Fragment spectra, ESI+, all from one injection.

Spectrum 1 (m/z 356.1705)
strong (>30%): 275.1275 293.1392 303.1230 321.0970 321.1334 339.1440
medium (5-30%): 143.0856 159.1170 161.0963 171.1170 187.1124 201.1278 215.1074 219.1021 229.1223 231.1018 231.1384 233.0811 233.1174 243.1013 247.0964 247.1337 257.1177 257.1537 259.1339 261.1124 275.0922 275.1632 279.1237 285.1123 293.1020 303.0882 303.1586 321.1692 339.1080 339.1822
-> C17H26NO7+; most likely C17H22O7 as [M+NH4]+. No structure assigned. Confidence 0.95. Elutes at 268 s.
Annotated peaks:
  339.1440 = C17H23O7+ (loss of NH3)
  321.1334 = C17H21O6+ (loss of H2O + NH3)
  303.1230 = C17H19O5+ (loss of 2 H2O + NH3)
  293.1392 = C16H21O5+ (loss of CH5NO2)
  293.1020 = C15H17O6+ (loss of C2H9NO)
  285.1123 = C17H17O4+ (loss of H9NO3)
  279.1237 = C15H19O5+ (loss of C2H7NO2)
  275.1275 = C16H19O4+ (loss of CH7NO3)
  275.0922 = C15H15O5+ (loss of C2H11NO2)
  261.1124 = C15H17O4+ (loss of C2H9NO3)
  259.1339 = C16H19O3+ (loss of CH7NO4)
  257.1177 = C16H17O3+ (loss of CH9NO4)
  247.1337 = C15H19O3+ (loss of C2H7NO4)
  247.0964 = C14H15O4+ (loss of C3H11NO3)
  243.1013 = C15H15O3+ (loss of C2H11NO4)
  233.1174 = C14H17O3+ (loss of C3H9NO4)
  231.1384 = C15H19O2+ (loss of C2H7NO5)
  231.1018 = C14H15O3+ (loss of C3H11NO4)
  229.1223 = C15H17O2+ (loss of C2H9NO5)
  219.1021 = C13H15O3+ (loss of C4H11NO4)
  215.1074 = C14H15O2+ (loss of C3H11NO5)
  201.1278 = C14H17O+ (loss of C3H9NO6)
  187.1124 = C13H15O+ (loss of C4H11NO6)
  171.1170 = C13H15+ (loss of C4H11NO7)
  161.0963 = C11H13O+ (loss of C6H13NO6)
  159.1170 = C12H15+ (loss of C5H11NO7)
  143.0856 = C11H11+

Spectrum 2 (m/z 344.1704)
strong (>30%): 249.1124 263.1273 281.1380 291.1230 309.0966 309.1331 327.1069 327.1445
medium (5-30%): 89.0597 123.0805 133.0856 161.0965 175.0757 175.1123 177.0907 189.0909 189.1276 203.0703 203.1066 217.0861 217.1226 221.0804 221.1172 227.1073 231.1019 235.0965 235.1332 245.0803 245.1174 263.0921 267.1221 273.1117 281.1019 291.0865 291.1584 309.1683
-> C16H26NO7+; most likely C16H22O7 as [M+NH4]+. No structure assigned. Confidence 0.95. Elutes at 268 s.
Annotated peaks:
  327.1445 = C16H23O7+ (loss of NH3)
  309.1331 = C16H21O6+ (loss of H2O + NH3)
  291.1230 = C16H19O5+ (loss of 2 H2O + NH3)
  281.1380 = C15H21O5+ (loss of CH5NO2)
  281.1019 = C14H17O6+ (loss of C2H9NO)
  273.1117 = C16H17O4+ (loss of H9NO3)
  267.1221 = C14H19O5+ (loss of C2H7NO2)
  263.1273 = C15H19O4+ (loss of CH7NO3)
  263.0921 = C14H15O5+ (loss of C2H11NO2)
  249.1124 = C14H17O4+ (loss of C2H9NO3)
  245.1174 = C15H17O3+ (loss of CH9NO4)
  245.0803 = C14H13O4+ (loss of C2H13NO3)
  235.1332 = C14H19O3+ (loss of C2H7NO4)
  235.0965 = C13H15O4+ (loss of C3H11NO3)
  231.1019 = C14H15O3+ (loss of C2H11NO4)
  227.1073 = C15H15O2+ (loss of CH11NO5)
  221.1172 = C13H17O3+ (loss of C3H9NO4)
  217.1226 = C14H17O2+ (loss of C2H9NO5)
  217.0861 = C13H13O3+ (loss of C3H13NO4)
  203.1066 = C13H15O2+ (loss of C3H11NO5)
  189.1276 = C13H17O+ (loss of C3H9NO6)
  189.0909 = C12H13O2+ (loss of C4H13NO5)
  177.0907 = C11H13O2+ (loss of C5H13NO5)
  175.1123 = C12H15O+ (loss of C4H11NO6)
  175.0757 = C11H11O2+ (loss of C5H15NO5)
  161.0965 = C11H13O+ (loss of C5H13NO6)
  133.0856 = C6H13O3+
  123.0805 = C8H11O+
  89.0597 = C4H9O2+

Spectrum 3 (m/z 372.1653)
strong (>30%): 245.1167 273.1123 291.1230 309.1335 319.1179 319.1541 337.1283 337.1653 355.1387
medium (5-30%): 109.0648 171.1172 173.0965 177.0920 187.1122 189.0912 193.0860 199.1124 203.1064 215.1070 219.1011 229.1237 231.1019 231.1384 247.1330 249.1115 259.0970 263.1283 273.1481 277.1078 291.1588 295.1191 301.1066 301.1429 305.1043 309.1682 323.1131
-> C17H26NO8+; most likely C17H22O8 as [M+NH4]+. No structure assigned. Confidence 0.96. Elutes at 272 s.
Annotated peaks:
  355.1387 = C17H23O8+ (loss of NH3)
  337.1283 = C17H21O7+ (loss of H2O + NH3)
  323.1131 = C16H19O7+ (loss of CH7NO)
  319.1179 = C17H19O6+ (loss of 2 H2O + NH3)
  309.1335 = C16H21O6+ (loss of CH5NO2)
  301.1066 = C17H17O5+ (loss of H9NO3)
  291.1230 = C16H19O5+ (loss of CH7NO3)
  277.1078 = C15H17O5+ (loss of C2H9NO3)
  273.1123 = C16H17O4+ (loss of CH9NO4)
  263.1283 = C15H19O4+ (loss of C2H7NO4)
  259.0970 = C15H15O4+ (loss of C2H11NO4)
  249.1115 = C14H17O4+ (loss of C3H9NO4)
  247.1330 = C15H19O3+ (loss of C2H7NO5)
  245.1167 = C15H17O3+ (loss of C2H9NO5)
  231.1384 = C15H19O2+ (loss of C2H7NO6)
  231.1019 = C14H15O3+ (loss of C3H11NO5)
  219.1011 = C13H15O3+ (loss of C4H11NO5)
  215.1070 = C14H15O2+ (loss of C3H11NO6)
  203.1064 = C13H15O2+ (loss of C4H11NO6)
  199.1124 = C14H15O+ (loss of C3H11NO7)
  193.0860 = C11H13O3+ (loss of C6H13NO5)
  189.0912 = C12H13O2+ (loss of C5H13NO6)
  187.1122 = C13H15O+ (loss of C4H11NO7)
  177.0920 = C11H13O2+ (loss of C6H13NO6)
  173.0965 = C12H13O+ (loss of C5H13NO7)
  171.1172 = C13H15+
  109.0648 = C7H9O+

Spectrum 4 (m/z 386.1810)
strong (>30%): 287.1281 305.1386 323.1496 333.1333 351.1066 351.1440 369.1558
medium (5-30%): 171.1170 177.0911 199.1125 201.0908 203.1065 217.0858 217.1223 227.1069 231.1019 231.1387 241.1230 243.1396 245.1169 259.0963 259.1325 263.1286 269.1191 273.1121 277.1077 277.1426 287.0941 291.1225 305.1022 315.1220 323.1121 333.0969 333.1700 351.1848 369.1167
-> C18H28NO8+; most likely C18H24O8 as [M+NH4]+. No structure assigned. Confidence 0.97. Elutes at 273 s.
Annotated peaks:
  369.1558 = C18H25O8+ (loss of NH3)
  351.1440 = C18H23O7+ (loss of H2O + NH3)
  333.1333 = C18H21O6+ (loss of 2 H2O + NH3)
  323.1496 = C17H23O6+ (loss of CH5NO2)
  323.1121 = C16H19O7+ (loss of C2H9NO)
  315.1220 = C18H19O5+ (loss of H9NO3)
  305.1386 = C17H21O5+ (loss of CH7NO3)
  305.1022 = C16H17O6+ (loss of C2H11NO2)
  291.1225 = C16H19O5+ (loss of C2H9NO3)
  287.1281 = C17H19O4+ (loss of CH9NO4)
  277.1077 = C15H17O5+ (loss of C3H11NO3)
  273.1121 = C16H17O4+ (loss of C2H11NO4)
  263.1286 = C15H19O4+ (loss of C3H9NO4)
  259.1325 = C16H19O3+ (loss of C2H9NO5)
  259.0963 = C15H15O4+ (loss of C3H13NO4)
  245.1169 = C15H17O3+ (loss of C3H11NO5)
  241.1230 = C16H17O2+ (loss of C2H11NO6)
  231.1387 = C15H19O2+ (loss of C3H9NO6)
  227.1069 = C15H15O2+ (loss of C3H13NO6)
  217.1223 = C14H17O2+ (loss of C4H11NO6)
  203.1065 = C13H15O2+ (loss of C5H13NO6)
  201.0908 = C13H13O2+ (loss of C5H15NO6)
  199.1125 = C14H15O+ (loss of C4H13NO7)
  177.0911 = C11H13O2+
  171.1170 = C13H15+

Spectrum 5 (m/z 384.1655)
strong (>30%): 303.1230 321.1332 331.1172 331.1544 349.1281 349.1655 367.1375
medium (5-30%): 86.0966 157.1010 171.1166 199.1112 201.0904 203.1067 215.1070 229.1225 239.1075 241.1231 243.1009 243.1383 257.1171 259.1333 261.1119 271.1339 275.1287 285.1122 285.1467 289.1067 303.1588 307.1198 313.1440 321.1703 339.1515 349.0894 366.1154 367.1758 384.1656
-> C18H26NO8+; most likely C18H22O8 as [M+NH4]+. No structure assigned. Confidence 0.96. Elutes at 273 s.
Annotated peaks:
  384.1656 = precursor
  349.1281 = C18H21O7+ (loss of H2O + NH3)
  331.1172 = C18H19O6+ (loss of 2 H2O + NH3)
  321.1332 = C17H21O6+ (loss of CH5NO2)
  303.1230 = C17H19O5+ (loss of CH7NO3)
  289.1067 = C16H17O5+ (loss of C2H9NO3)
  285.1122 = C17H17O4+ (loss of CH9NO4)
  275.1287 = C16H19O4+ (loss of C2H7NO4)
  271.1339 = C17H19O3+ (loss of CH7NO5)
  261.1119 = C15H17O4+ (loss of C3H9NO4)
  259.1333 = C16H19O3+ (loss of C2H7NO5)
  257.1171 = C16H17O3+ (loss of C2H9NO5)
  243.1383 = C16H19O2+ (loss of C2H7NO6)
  243.1009 = C15H15O3+ (loss of C3H11NO5)
  241.1231 = C16H17O2+ (loss of C2H9NO6)
  239.1075 = C16H15O2+ (loss of C2H11NO6)
  229.1225 = C15H17O2+ (loss of C3H9NO6)
  215.1070 = C14H15O2+ (loss of C4H11NO6)
  203.1067 = C13H15O2+ (loss of C5H11NO6)
  201.0904 = C13H13O2+ (loss of C5H13NO6)
  199.1112 = C14H15O+ (loss of C4H11NO7)
  171.1166 = C13H15+
  157.1010 = C12H13+

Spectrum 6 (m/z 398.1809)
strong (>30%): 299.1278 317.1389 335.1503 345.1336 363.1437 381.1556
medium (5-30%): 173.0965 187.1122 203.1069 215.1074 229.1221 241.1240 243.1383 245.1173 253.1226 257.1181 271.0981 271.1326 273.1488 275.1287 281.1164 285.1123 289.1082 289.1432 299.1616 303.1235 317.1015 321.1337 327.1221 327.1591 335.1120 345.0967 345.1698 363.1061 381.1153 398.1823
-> C19H28NO8+; most likely C19H24O8 as [M+NH4]+. No structure assigned. Confidence 0.97. Elutes at 274 s.
Annotated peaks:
  398.1823 = precursor
  381.1556 = C19H25O8+ (loss of NH3)
  363.1437 = C19H23O7+ (loss of H2O + NH3)
  345.1336 = C19H21O6+ (loss of 2 H2O + NH3)
  335.1503 = C18H23O6+ (loss of CH5NO2)
  335.1120 = C17H19O7+ (loss of C2H9NO)
  327.1221 = C19H19O5+ (loss of H9NO3)
  321.1337 = C17H21O6+ (loss of C2H7NO2)
  317.1389 = C18H21O5+ (loss of CH7NO3)
  317.1015 = C17H17O6+ (loss of C2H11NO2)
  303.1235 = C17H19O5+ (loss of C2H9NO3)
  299.1278 = C18H19O4+ (loss of CH9NO4)
  289.1432 = C17H21O4+ (loss of C2H7NO4)
  289.1082 = C16H17O5+ (loss of C3H11NO3)
  285.1123 = C17H17O4+ (loss of C2H11NO4)
  275.1287 = C16H19O4+ (loss of C3H9NO4)
  273.1488 = C17H21O3+ (loss of C2H7NO5)
  271.1326 = C17H19O3+ (loss of C2H9NO5)
  257.1181 = C16H17O3+ (loss of C3H11NO5)
  253.1226 = C17H17O2+ (loss of C2H11NO6)
  245.1173 = C15H17O3+ (loss of C4H11NO5)
  243.1383 = C16H19O2+ (loss of C3H9NO6)
  229.1221 = C15H17O2+ (loss of C4H11NO6)
  215.1074 = C14H15O2+ (loss of C5H13NO6)
  203.1069 = C13H15O2+ (loss of C6H13NO6)
  187.1122 = C13H15O+
  173.0965 = C12H13O+

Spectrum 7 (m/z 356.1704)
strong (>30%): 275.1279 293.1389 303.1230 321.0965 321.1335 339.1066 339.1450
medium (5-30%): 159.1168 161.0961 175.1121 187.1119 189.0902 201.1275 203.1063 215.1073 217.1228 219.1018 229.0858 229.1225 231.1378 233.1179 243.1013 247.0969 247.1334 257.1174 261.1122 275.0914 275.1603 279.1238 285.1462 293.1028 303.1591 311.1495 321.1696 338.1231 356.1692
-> C17H26NO7+; most likely C17H22O7 as [M+NH4]+. No structure assigned. Confidence 0.97. Elutes at 274 s.
Annotated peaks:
  356.1692 = precursor
  339.1450 = C17H23O7+ (loss of NH3)
  321.1335 = C17H21O6+ (loss of H2O + NH3)
  311.1495 = C16H23O6+ (loss of CH3NO)
  303.1230 = C17H19O5+ (loss of 2 H2O + NH3)
  293.1389 = C16H21O5+ (loss of CH5NO2)
  293.1028 = C15H17O6+ (loss of C2H9NO)
  279.1238 = C15H19O5+ (loss of C2H7NO2)
  275.1279 = C16H19O4+ (loss of CH7NO3)
  275.0914 = C15H15O5+ (loss of C2H11NO2)
  261.1122 = C15H17O4+ (loss of C2H9NO3)
  257.1174 = C16H17O3+ (loss of CH9NO4)
  247.1334 = C15H19O3+ (loss of C2H7NO4)
  247.0969 = C14H15O4+ (loss of C3H11NO3)
  243.1013 = C15H15O3+ (loss of C2H11NO4)
  233.1179 = C14H17O3+ (loss of C3H9NO4)
  231.1378 = C15H19O2+ (loss of C2H7NO5)
  229.1225 = C15H17O2+ (loss of C2H9NO5)
  229.0858 = C14H13O3+ (loss of C3H13NO4)
  219.1018 = C13H15O3+ (loss of C4H11NO4)
  217.1228 = C14H17O2+ (loss of C3H9NO5)
  215.1073 = C14H15O2+ (loss of C3H11NO5)
  203.1063 = C13H15O2+ (loss of C4H11NO5)
  201.1275 = C14H17O+ (loss of C3H9NO6)
  189.0902 = C12H13O2+ (loss of C5H13NO5)
  187.1119 = C13H15O+ (loss of C4H11NO6)
  175.1121 = C12H15O+ (loss of C5H11NO6)
  161.0961 = C11H13O+ (loss of C6H13NO6)
  159.1168 = C12H15+ (loss of C5H11NO7)

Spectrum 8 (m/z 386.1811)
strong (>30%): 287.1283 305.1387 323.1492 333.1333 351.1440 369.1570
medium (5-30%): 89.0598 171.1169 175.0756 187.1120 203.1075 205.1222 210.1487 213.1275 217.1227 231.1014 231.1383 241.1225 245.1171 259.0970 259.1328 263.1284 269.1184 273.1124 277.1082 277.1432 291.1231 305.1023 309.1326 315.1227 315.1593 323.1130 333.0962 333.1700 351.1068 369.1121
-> C18H28NO8+; most likely C18H24O8 as [M+NH4]+. No structure assigned. Confidence 0.95. Elutes at 279 s.
Annotated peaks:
  351.1440 = C18H23O7+ (loss of H2O + NH3)
  333.1333 = C18H21O6+ (loss of 2 H2O + NH3)
  323.1492 = C17H23O6+ (loss of CH5NO2)
  323.1130 = C16H19O7+ (loss of C2H9NO)
  315.1227 = C18H19O5+ (loss of H9NO3)
  309.1326 = C16H21O6+ (loss of C2H7NO2)
  305.1387 = C17H21O5+ (loss of CH7NO3)
  305.1023 = C16H17O6+ (loss of C2H11NO2)
  291.1231 = C16H19O5+ (loss of C2H9NO3)
  287.1283 = C17H19O4+ (loss of CH9NO4)
  277.1432 = C16H21O4+ (loss of C2H7NO4)
  277.1082 = C15H17O5+ (loss of C3H11NO3)
  273.1124 = C16H17O4+ (loss of C2H11NO4)
  269.1184 = C17H17O3+ (loss of CH11NO5)
  263.1284 = C15H19O4+ (loss of C3H9NO4)
  259.1328 = C16H19O3+ (loss of C2H9NO5)
  259.0970 = C15H15O4+ (loss of C3H13NO4)
  245.1171 = C15H17O3+ (loss of C3H11NO5)
  241.1225 = C16H17O2+ (loss of C2H11NO6)
  231.1383 = C15H19O2+ (loss of C3H9NO6)
  217.1227 = C14H17O2+ (loss of C4H11NO6)
  213.1275 = C15H17O+ (loss of C3H11NO7)
  210.1487 = C12H20NO2+ (loss of C6H8O6)
  205.1222 = C13H17O2+ (loss of C5H11NO6)
  203.1075 = C13H15O2+ (loss of C5H13NO6)
  187.1120 = C13H15O+ (loss of C5H13NO7)
  175.0756 = C11H11O2+
  171.1169 = C13H15+
  89.0598 = C4H9O2+

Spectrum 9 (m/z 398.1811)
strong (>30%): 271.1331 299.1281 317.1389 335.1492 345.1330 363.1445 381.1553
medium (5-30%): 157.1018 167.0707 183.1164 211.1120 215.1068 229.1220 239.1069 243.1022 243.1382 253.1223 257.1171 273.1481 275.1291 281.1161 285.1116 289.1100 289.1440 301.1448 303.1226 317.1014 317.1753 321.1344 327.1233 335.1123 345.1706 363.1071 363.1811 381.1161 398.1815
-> C19H28NO8+; most likely C19H24O8 as [M+NH4]+. No structure assigned. Confidence 0.97. Elutes at 279 s.
Annotated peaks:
  398.1815 = precursor
  381.1553 = C19H25O8+ (loss of NH3)
  363.1445 = C19H23O7+ (loss of H2O + NH3)
  345.1330 = C19H21O6+ (loss of 2 H2O + NH3)
  335.1492 = C18H23O6+ (loss of CH5NO2)
  335.1123 = C17H19O7+ (loss of C2H9NO)
  327.1233 = C19H19O5+ (loss of H9NO3)
  321.1344 = C17H21O6+ (loss of C2H7NO2)
  317.1389 = C18H21O5+ (loss of CH7NO3)
  317.1014 = C17H17O6+ (loss of C2H11NO2)
  303.1226 = C17H19O5+ (loss of C2H9NO3)
  299.1281 = C18H19O4+ (loss of CH9NO4)
  289.1440 = C17H21O4+ (loss of C2H7NO4)
  285.1116 = C17H17O4+ (loss of C2H11NO4)
  273.1481 = C17H21O3+ (loss of C2H7NO5)
  271.1331 = C17H19O3+ (loss of C2H9NO5)
  257.1171 = C16H17O3+ (loss of C3H11NO5)
  253.1223 = C17H17O2+ (loss of C2H11NO6)
  243.1382 = C16H19O2+ (loss of C3H9NO6)
  239.1069 = C16H15O2+ (loss of C3H13NO6)
  229.1220 = C15H17O2+ (loss of C4H11NO6)
  215.1068 = C14H15O2+ (loss of C5H13NO6)
  211.1120 = C15H15O+ (loss of C4H13NO7)
  183.1164 = C14H15+
  167.0707 = C9H11O3+
  157.1018 = C12H13+

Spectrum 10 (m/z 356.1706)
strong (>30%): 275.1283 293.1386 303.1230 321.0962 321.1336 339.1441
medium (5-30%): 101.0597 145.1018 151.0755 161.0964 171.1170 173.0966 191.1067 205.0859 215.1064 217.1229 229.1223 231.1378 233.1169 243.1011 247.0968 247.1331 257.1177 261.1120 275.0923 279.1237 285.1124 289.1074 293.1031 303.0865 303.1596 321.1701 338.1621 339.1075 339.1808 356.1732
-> Ion formula C17H26NO7+; adduct and structure open. Confidence 1.00. Elutes at 279 s.
Annotated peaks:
  356.1732 = precursor
  339.1441 = C17H23O7+ (loss of NH3)
  321.1336 = C17H21O6+ (loss of H2O + NH3)
  303.1230 = C17H19O5+ (loss of 2 H2O + NH3)
  293.1386 = C16H21O5+ (loss of CH5NO2)
  293.1031 = C15H17O6+ (loss of C2H9NO)
  289.1074 = C16H17O5+ (loss of CH9NO2)
  285.1124 = C17H17O4+ (loss of H9NO3)
  279.1237 = C15H19O5+ (loss of C2H7NO2)
  275.1283 = C16H19O4+ (loss of CH7NO3)
  275.0923 = C15H15O5+ (loss of C2H11NO2)
  261.1120 = C15H17O4+ (loss of C2H9NO3)
  257.1177 = C16H17O3+ (loss of CH9NO4)
  247.1331 = C15H19O3+ (loss of C2H7NO4)
  247.0968 = C14H15O4+ (loss of C3H11NO3)
  243.1011 = C15H15O3+ (loss of C2H11NO4)
  233.1169 = C14H17O3+ (loss of C3H9NO4)
  231.1378 = C15H19O2+ (loss of C2H7NO5)
  229.1223 = C15H17O2+ (loss of C2H9NO5)
  217.1229 = C14H17O2+ (loss of C3H9NO5)
  215.1064 = C14H15O2+ (loss of C3H11NO5)
  205.0859 = C12H13O3+ (loss of C5H13NO4)
  191.1067 = C12H15O2+ (loss of C5H11NO5)
  173.0966 = C12H13O+ (loss of C5H13NO6)
  171.1170 = C13H15+ (loss of C4H11NO7)
  161.0964 = C11H13O+ (loss of C6H13NO6)
  151.0755 = C9H11O2+
  145.1018 = C11H13+
  101.0597 = C5H9O2+

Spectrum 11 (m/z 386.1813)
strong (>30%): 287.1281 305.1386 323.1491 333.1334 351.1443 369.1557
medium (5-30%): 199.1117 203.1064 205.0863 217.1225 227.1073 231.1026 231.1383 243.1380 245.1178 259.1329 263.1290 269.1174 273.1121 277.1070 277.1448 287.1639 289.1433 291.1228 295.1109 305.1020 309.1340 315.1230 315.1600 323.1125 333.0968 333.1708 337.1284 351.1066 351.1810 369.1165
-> C18H28NO8+; most likely C18H24O8 as [M+NH4]+. No structure assigned. Confidence 0.97. Elutes at 284 s.
Annotated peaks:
  369.1557 = C18H25O8+ (loss of NH3)
  351.1443 = C18H23O7+ (loss of H2O + NH3)
  337.1284 = C17H21O7+ (loss of CH7NO)
  333.1334 = C18H21O6+ (loss of 2 H2O + NH3)
  323.1491 = C17H23O6+ (loss of CH5NO2)
  323.1125 = C16H19O7+ (loss of C2H9NO)
  315.1230 = C18H19O5+ (loss of H9NO3)
  309.1340 = C16H21O6+ (loss of C2H7NO2)
  305.1386 = C17H21O5+ (loss of CH7NO3)
  305.1020 = C16H17O6+ (loss of C2H11NO2)
  291.1228 = C16H19O5+ (loss of C2H9NO3)
  289.1433 = C17H21O4+ (loss of CH7NO4)
  287.1281 = C17H19O4+ (loss of CH9NO4)
  277.1070 = C15H17O5+ (loss of C3H11NO3)
  273.1121 = C16H17O4+ (loss of C2H11NO4)
  269.1174 = C17H17O3+ (loss of CH11NO5)
  263.1290 = C15H19O4+ (loss of C3H9NO4)
  259.1329 = C16H19O3+ (loss of C2H9NO5)
  245.1178 = C15H17O3+ (loss of C3H11NO5)
  243.1380 = C16H19O2+ (loss of C2H9NO6)
  231.1383 = C15H19O2+ (loss of C3H9NO6)
  227.1073 = C15H15O2+ (loss of C3H13NO6)
  217.1225 = C14H17O2+ (loss of C4H11NO6)
  205.0863 = C12H13O3+ (loss of C6H15NO5)
  203.1064 = C13H15O2+ (loss of C5H13NO6)
  199.1117 = C14H15O+ (loss of C4H13NO7)

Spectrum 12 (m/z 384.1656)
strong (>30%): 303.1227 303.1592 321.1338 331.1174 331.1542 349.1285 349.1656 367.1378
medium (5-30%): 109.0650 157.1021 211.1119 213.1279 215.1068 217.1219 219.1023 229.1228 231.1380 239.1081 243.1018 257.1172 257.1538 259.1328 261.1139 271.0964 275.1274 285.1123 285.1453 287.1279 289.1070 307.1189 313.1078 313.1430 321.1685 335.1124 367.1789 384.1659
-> C18H26NO8+; most likely C18H22O8 as [M+NH4]+. No structure assigned. Confidence 0.97. Elutes at 285 s.
Annotated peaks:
  384.1659 = precursor
  349.1285 = C18H21O7+ (loss of H2O + NH3)
  335.1124 = C17H19O7+ (loss of CH7NO)
  331.1174 = C18H19O6+ (loss of 2 H2O + NH3)
  321.1338 = C17H21O6+ (loss of CH5NO2)
  313.1078 = C18H17O5+ (loss of H9NO3)
  303.1227 = C17H19O5+ (loss of CH7NO3)
  289.1070 = C16H17O5+ (loss of C2H9NO3)
  287.1279 = C17H19O4+ (loss of CH7NO4)
  285.1123 = C17H17O4+ (loss of CH9NO4)
  275.1274 = C16H19O4+ (loss of C2H7NO4)
  271.0964 = C16H15O4+ (loss of C2H11NO4)
  259.1328 = C16H19O3+ (loss of C2H7NO5)
  257.1538 = C17H21O2+ (loss of CH5NO6)
  257.1172 = C16H17O3+ (loss of C2H9NO5)
  243.1018 = C15H15O3+ (loss of C3H11NO5)
  231.1380 = C15H19O2+ (loss of C3H7NO6)
  229.1228 = C15H17O2+ (loss of C3H9NO6)
  219.1023 = C13H15O3+ (loss of C5H11NO5)
  217.1219 = C14H17O2+ (loss of C4H9NO6)
  215.1068 = C14H15O2+ (loss of C4H11NO6)
  213.1279 = C15H17O+ (loss of C3H9NO7)
  211.1119 = C15H15O+ (loss of C3H11NO7)
  157.1021 = C12H13+
  109.0650 = C7H9O+

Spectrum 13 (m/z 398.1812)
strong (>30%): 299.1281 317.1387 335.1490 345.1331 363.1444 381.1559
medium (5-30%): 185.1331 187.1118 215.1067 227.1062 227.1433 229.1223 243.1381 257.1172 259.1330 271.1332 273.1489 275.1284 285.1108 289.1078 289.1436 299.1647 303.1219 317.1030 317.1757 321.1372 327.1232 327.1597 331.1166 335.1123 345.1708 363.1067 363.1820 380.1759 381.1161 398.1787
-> C19H28NO8+; most likely C19H24O8 as [M+NH4]+. No structure assigned. Confidence 0.97. Elutes at 285 s.
Annotated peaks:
  398.1787 = precursor
  381.1559 = C19H25O8+ (loss of NH3)
  363.1444 = C19H23O7+ (loss of H2O + NH3)
  345.1331 = C19H21O6+ (loss of 2 H2O + NH3)
  335.1490 = C18H23O6+ (loss of CH5NO2)
  335.1123 = C17H19O7+ (loss of C2H9NO)
  327.1232 = C19H19O5+ (loss of H9NO3)
  317.1387 = C18H21O5+ (loss of CH7NO3)
  317.1030 = C17H17O6+ (loss of C2H11NO2)
  299.1281 = C18H19O4+ (loss of CH9NO4)
  289.1436 = C17H21O4+ (loss of C2H7NO4)
  289.1078 = C16H17O5+ (loss of C3H11NO3)
  275.1284 = C16H19O4+ (loss of C3H9NO4)
  273.1489 = C17H21O3+ (loss of C2H7NO5)
  271.1332 = C17H19O3+ (loss of C2H9NO5)
  259.1330 = C16H19O3+ (loss of C3H9NO5)
  257.1172 = C16H17O3+ (loss of C3H11NO5)
  243.1381 = C16H19O2+ (loss of C3H9NO6)
  229.1223 = C15H17O2+ (loss of C4H11NO6)
  227.1433 = C16H19O+ (loss of C3H9NO7)
  215.1067 = C14H15O2+ (loss of C5H13NO6)
  187.1118 = C13H15O+
  185.1331 = C14H17+

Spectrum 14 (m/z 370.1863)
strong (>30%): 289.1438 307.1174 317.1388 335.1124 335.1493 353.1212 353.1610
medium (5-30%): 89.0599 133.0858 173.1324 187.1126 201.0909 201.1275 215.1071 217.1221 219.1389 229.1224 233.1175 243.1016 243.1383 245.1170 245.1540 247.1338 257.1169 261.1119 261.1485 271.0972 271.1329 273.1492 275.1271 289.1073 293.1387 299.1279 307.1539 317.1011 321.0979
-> C18H28NO7+; most likely C18H24O7 as [M+NH4]+. No structure assigned. Confidence 0.98. Elutes at 289 s.
Annotated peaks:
  335.1493 = C18H23O6+ (loss of H2O + NH3)
  317.1388 = C18H21O5+ (loss of 2 H2O + NH3)
  307.1539 = C17H23O5+ (loss of CH5NO2)
  307.1174 = C16H19O6+ (loss of C2H9NO)
  299.1279 = C18H19O4+ (loss of H9NO3)
  293.1387 = C16H21O5+ (loss of C2H7NO2)
  289.1438 = C17H21O4+ (loss of CH7NO3)
  289.1073 = C16H17O5+ (loss of C2H11NO2)
  275.1271 = C16H19O4+ (loss of C2H9NO3)
  273.1492 = C17H21O3+ (loss of CH7NO4)
  271.1329 = C17H19O3+ (loss of CH9NO4)
  271.0972 = C16H15O4+ (loss of C2H13NO3)
  261.1485 = C16H21O3+ (loss of C2H7NO4)
  261.1119 = C15H17O4+ (loss of C3H11NO3)
  257.1169 = C16H17O3+ (loss of C2H11NO4)
  247.1338 = C15H19O3+ (loss of C3H9NO4)
  245.1540 = C16H21O2+ (loss of C2H7NO5)
  245.1170 = C15H17O3+ (loss of C3H11NO4)
  243.1383 = C16H19O2+ (loss of C2H9NO5)
  243.1016 = C15H15O3+ (loss of C3H13NO4)
  233.1175 = C14H17O3+ (loss of C4H11NO4)
  229.1224 = C15H17O2+ (loss of C3H11NO5)
  219.1389 = C14H19O2+ (loss of C4H9NO5)
  217.1221 = C14H17O2+ (loss of C4H11NO5)
  201.1275 = C14H17O+ (loss of C4H11NO6)
  201.0909 = C13H13O2+ (loss of C5H15NO5)
  187.1126 = C13H15O+ (loss of C5H13NO6)
  173.1324 = C13H17+ (loss of C5H11NO7)
  133.0858 = C6H13O3+
  89.0599 = C4H9O2+

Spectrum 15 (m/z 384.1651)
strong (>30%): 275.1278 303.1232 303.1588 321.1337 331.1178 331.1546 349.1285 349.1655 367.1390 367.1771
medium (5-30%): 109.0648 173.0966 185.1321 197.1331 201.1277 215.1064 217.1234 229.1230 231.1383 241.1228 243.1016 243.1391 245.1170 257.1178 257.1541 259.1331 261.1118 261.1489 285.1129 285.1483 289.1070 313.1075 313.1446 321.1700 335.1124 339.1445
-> C18H26NO8+; most likely C18H22O8 as [M+NH4]+. No structure assigned. Confidence 0.96. Elutes at 290 s.
Annotated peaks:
  367.1390 = C18H23O8+ (loss of NH3)
  349.1285 = C18H21O7+ (loss of H2O + NH3)
  339.1445 = C17H23O7+ (loss of CH3NO)
  335.1124 = C17H19O7+ (loss of CH7NO)
  331.1178 = C18H19O6+ (loss of 2 H2O + NH3)
  321.1337 = C17H21O6+ (loss of CH5NO2)
  313.1075 = C18H17O5+ (loss of H9NO3)
  303.1232 = C17H19O5+ (loss of CH7NO3)
  289.1070 = C16H17O5+ (loss of C2H9NO3)
  285.1129 = C17H17O4+ (loss of CH9NO4)
  275.1278 = C16H19O4+ (loss of C2H7NO4)
  261.1489 = C16H21O3+ (loss of C2H5NO5)
  261.1118 = C15H17O4+ (loss of C3H9NO4)
  259.1331 = C16H19O3+ (loss of C2H7NO5)
  257.1541 = C17H21O2+ (loss of CH5NO6)
  257.1178 = C16H17O3+ (loss of C2H9NO5)
  245.1170 = C15H17O3+ (loss of C3H9NO5)
  243.1391 = C16H19O2+ (loss of C2H7NO6)
  243.1016 = C15H15O3+ (loss of C3H11NO5)
  241.1228 = C16H17O2+ (loss of C2H9NO6)
  231.1383 = C15H19O2+ (loss of C3H7NO6)
  229.1230 = C15H17O2+ (loss of C3H9NO6)
  217.1234 = C14H17O2+ (loss of C4H9NO6)
  215.1064 = C14H15O2+ (loss of C4H11NO6)
  201.1277 = C14H17O+ (loss of C4H9NO7)
  197.1331 = C15H17+ (loss of C3H9NO8)
  185.1321 = C14H17+ (loss of C4H9NO8)
  173.0966 = C12H13O+
  109.0648 = C7H9O+

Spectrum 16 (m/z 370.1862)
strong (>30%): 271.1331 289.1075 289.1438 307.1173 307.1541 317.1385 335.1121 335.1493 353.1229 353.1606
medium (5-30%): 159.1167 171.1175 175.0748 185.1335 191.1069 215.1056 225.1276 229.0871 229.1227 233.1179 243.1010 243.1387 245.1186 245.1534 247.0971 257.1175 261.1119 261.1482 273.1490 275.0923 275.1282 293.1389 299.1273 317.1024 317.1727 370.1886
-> C18H28NO7+; most likely C18H24O7 as [M+NH4]+. No structure assigned. Confidence 0.97. Elutes at 295 s.
Annotated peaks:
  370.1886 = precursor
  353.1606 = C18H25O7+ (loss of NH3)
  335.1493 = C18H23O6+ (loss of H2O + NH3)
  317.1385 = C18H21O5+ (loss of 2 H2O + NH3)
  307.1541 = C17H23O5+ (loss of CH5NO2)
  307.1173 = C16H19O6+ (loss of C2H9NO)
  299.1273 = C18H19O4+ (loss of H9NO3)
  293.1389 = C16H21O5+ (loss of C2H7NO2)
  289.1438 = C17H21O4+ (loss of CH7NO3)
  289.1075 = C16H17O5+ (loss of C2H11NO2)
  275.1282 = C16H19O4+ (loss of C2H9NO3)
  275.0923 = C15H15O5+ (loss of C3H13NO2)
  273.1490 = C17H21O3+ (loss of CH7NO4)
  271.1331 = C17H19O3+ (loss of CH9NO4)
  261.1482 = C16H21O3+ (loss of C2H7NO4)
  261.1119 = C15H17O4+ (loss of C3H11NO3)
  257.1175 = C16H17O3+ (loss of C2H11NO4)
  245.1534 = C16H21O2+ (loss of C2H7NO5)
  243.1387 = C16H19O2+ (loss of C2H9NO5)
  243.1010 = C15H15O3+ (loss of C3H13NO4)
  233.1179 = C14H17O3+ (loss of C4H11NO4)
  229.1227 = C15H17O2+ (loss of C3H11NO5)
  225.1276 = C16H17O+ (loss of C2H11NO6)
  191.1069 = C12H15O2+ (loss of C6H13NO5)
  185.1335 = C14H17+ (loss of C4H11NO7)
  175.0748 = C11H11O2+ (loss of C7H17NO5)
  171.1175 = C13H15+ (loss of C5H13NO7)
  159.1167 = C12H15+

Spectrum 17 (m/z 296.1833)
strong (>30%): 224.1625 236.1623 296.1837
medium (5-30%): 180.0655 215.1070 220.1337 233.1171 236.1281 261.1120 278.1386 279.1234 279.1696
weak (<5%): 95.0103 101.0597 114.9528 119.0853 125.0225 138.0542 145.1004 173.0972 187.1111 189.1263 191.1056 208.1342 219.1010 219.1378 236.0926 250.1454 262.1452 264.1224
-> C14H27NNaO4+; most likely C14H27NO4 as [M+Na]+. No structure assigned. Confidence 0.93. Elutes at 296 s.
Annotated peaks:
  296.1837 = precursor
  236.1623 = C12H23NNaO2+ (loss of C2H4O2)
  224.1625 = C11H23NNaO2+ (loss of C3H4O2)
  219.1378 = C14H19O2+ (loss of H8NNaO2)
  208.1342 = C12H18NO2+ (loss of C2H9NaO2)
  187.1111 = C13H15O+ (loss of CH12NNaO3)
  173.0972 = C12H13O+ (loss of C2H14NNaO3)
  145.1004 = C11H13+ (loss of C3H14NNaO4)
  138.0542 = C7H8NO2+ (loss of C7H19NaO2)
  125.0225 = C6H5O3+ (loss of C8H22NNaO)
  119.0853 = C9H11+ (loss of C5H16NNaO4)
  101.0597 = C5H9O2+ (loss of C9H18NNaO2)
  95.0103 = C3H4NaO2+

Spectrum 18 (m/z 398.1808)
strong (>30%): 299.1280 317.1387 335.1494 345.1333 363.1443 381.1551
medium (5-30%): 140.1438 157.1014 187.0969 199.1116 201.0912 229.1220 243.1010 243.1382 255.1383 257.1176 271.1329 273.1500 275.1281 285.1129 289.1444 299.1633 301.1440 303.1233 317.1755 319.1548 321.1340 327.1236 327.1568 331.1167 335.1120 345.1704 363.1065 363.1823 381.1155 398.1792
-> Ion formula C19H28NO8+; adduct and structure open. Confidence 1.00. Elutes at 297 s.
Annotated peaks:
  398.1792 = precursor
  381.1551 = C19H25O8+ (loss of NH3)
  363.1443 = C19H23O7+ (loss of H2O + NH3)
  345.1333 = C19H21O6+ (loss of 2 H2O + NH3)
  335.1494 = C18H23O6+ (loss of CH5NO2)
  335.1120 = C17H19O7+ (loss of C2H9NO)
  327.1236 = C19H19O5+ (loss of H9NO3)
  321.1340 = C17H21O6+ (loss of C2H7NO2)
  319.1548 = C18H23O5+ (loss of CH5NO3)
  317.1387 = C18H21O5+ (loss of CH7NO3)
  303.1233 = C17H19O5+ (loss of C2H9NO3)
  301.1440 = C18H21O4+ (loss of CH7NO4)
  299.1280 = C18H19O4+ (loss of CH9NO4)
  289.1444 = C17H21O4+ (loss of C2H7NO4)
  285.1129 = C17H17O4+ (loss of C2H11NO4)
  275.1281 = C16H19O4+ (loss of C3H9NO4)
  271.1329 = C17H19O3+ (loss of C2H9NO5)
  257.1176 = C16H17O3+ (loss of C3H11NO5)
  255.1383 = C17H19O2+ (loss of C2H9NO6)
  243.1382 = C16H19O2+ (loss of C3H9NO6)
  229.1220 = C15H17O2+ (loss of C4H11NO6)
  201.0912 = C13H13O2+ (loss of C6H15NO6)
  199.1116 = C14H15O+ (loss of C5H13NO7)
  187.0969 = C9H15O4+
  157.1014 = C12H13+

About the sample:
Source given for the study: Ocean Environmental Samples
Acquired on: Q Exactive
Method: Q Exactive LC-MS
Dataset: 220420 PlumesBlooms EnvMetabOrbi
Repository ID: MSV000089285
